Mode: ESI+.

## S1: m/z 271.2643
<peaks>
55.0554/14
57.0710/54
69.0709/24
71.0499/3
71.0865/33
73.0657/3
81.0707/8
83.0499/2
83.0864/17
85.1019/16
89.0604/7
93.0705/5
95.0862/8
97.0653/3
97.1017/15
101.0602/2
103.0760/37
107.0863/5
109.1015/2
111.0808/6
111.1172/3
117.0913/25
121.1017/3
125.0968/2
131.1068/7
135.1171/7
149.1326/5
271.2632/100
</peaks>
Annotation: Likely formula C17H34O2 ([M+H]+, ion C17H35O2+). Likely class: Fatty Acyls. Estimated probability 0.99. tR 27.2 min.
Possible structures for C17H34O2 [M+H]+ (probability): Methyl hexadecanoate, CCCCCCCCCCCCCCCC(=O)OC, p=0.38 | something else, p=0.62
Annotated peaks: 271.2632 C17H35O2+ precursor | 149.1326 C11H17+ (C6H18O2 lost) | 135.1171 C10H15+ (C7H20O2 lost) | 131.1068 C7H15O2+ (C10H20 lost) | 125.0968 C8H13O+ (C9H22O lost) | 121.1017 C9H13+ (C8H22O2 lost) | 117.0913 C6H13O2+ (C11H22 lost) | 111.1172 C8H15+ (C9H20O2 lost) | 111.0808 C7H11O+ (C10H24O lost) | 109.1015 C8H13+ (C9H22O2 lost) | 107.0863 C8H11+ (C9H24O2 lost) | 103.0760 C5H11O2+ (C12H24 lost) | 101.0602 C5H9O2+ (C12H26 lost) | 97.1017 C7H13+ (C10H22O2 lost) | 97.0653 C6H9O+ (C11H26O lost) | 95.0862 C7H11+ (C10H24O2 lost) | 93.0705 C7H9+ (C10H26O2 lost) | 85.1019 C6H13+ (C11H22O2 lost) | 83.0864 C6H11+ (C11H24O2 lost) | 83.0499 C5H7O+ (C12H28O lost) | 81.0707 C6H9+ (C11H26O2 lost) | 73.0657 C4H9O+ (C13H26O lost) | 71.0865 C5H11+ | 71.0499 C4H7O+ | 69.0709 C5H9+ | 57.0710 C4H9+ | 55.0554 C4H7+

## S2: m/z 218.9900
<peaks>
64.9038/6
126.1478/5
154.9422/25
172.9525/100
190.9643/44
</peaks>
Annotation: No annotation. tR 27.2 min.

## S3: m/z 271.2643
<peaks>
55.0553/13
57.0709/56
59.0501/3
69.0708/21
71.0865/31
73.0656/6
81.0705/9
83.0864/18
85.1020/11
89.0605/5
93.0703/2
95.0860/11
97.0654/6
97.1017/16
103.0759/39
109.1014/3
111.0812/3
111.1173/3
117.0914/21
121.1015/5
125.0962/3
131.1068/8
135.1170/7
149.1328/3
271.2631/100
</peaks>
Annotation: Likely formula C17H34O2 ([M+H]+, ion C17H35O2+). Likely class: Fatty Acyls. Estimated probability 0.99. tR 27.1 min.
Possible structures for C17H34O2 [M+H]+ (probability): Methyl hexadecanoate, CCCCCCCCCCCCCCCC(=O)OC, p=0.38 | something else, p=0.62
Annotated peaks: 271.2631 C17H35O2+ precursor | 149.1328 C11H17+ (C6H18O2 lost) | 135.1170 C10H15+ (C7H20O2 lost) | 131.1068 C7H15O2+ (C10H20 lost) | 125.0962 C8H13O+ (C9H22O lost) | 121.1015 C9H13+ (C8H22O2 lost) | 117.0914 C6H13O2+ (C11H22 lost) | 111.1173 C8H15+ (C9H20O2 lost) | 111.0812 C7H11O+ (C10H24O lost) | 109.1014 C8H13+ (C9H22O2 lost) | 103.0759 C5H11O2+ (C12H24 lost) | 97.1017 C7H13+ (C10H22O2 lost) | 97.0654 C6H9O+ (C11H26O lost) | 95.0860 C7H11+ (C10H24O2 lost) | 93.0703 C7H9+ (C10H26O2 lost) | 85.1020 C6H13+ (C11H22O2 lost) | 83.0864 C6H11+ (C11H24O2 lost) | 81.0705 C6H9+ (C11H26O2 lost) | 73.0656 C4H9O+ (C13H26O lost) | 71.0865 C5H11+ | 69.0708 C5H9+ | 59.0501 C3H7O+ | 57.0709 C4H9+ | 55.0553 C4H7+

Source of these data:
Species: Streptomyces coelicolor
MS platform: Diones UltiMate 3000
Preparation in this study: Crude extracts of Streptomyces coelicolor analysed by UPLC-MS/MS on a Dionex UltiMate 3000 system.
Dataset: Streptomyces data August 2019
Accession: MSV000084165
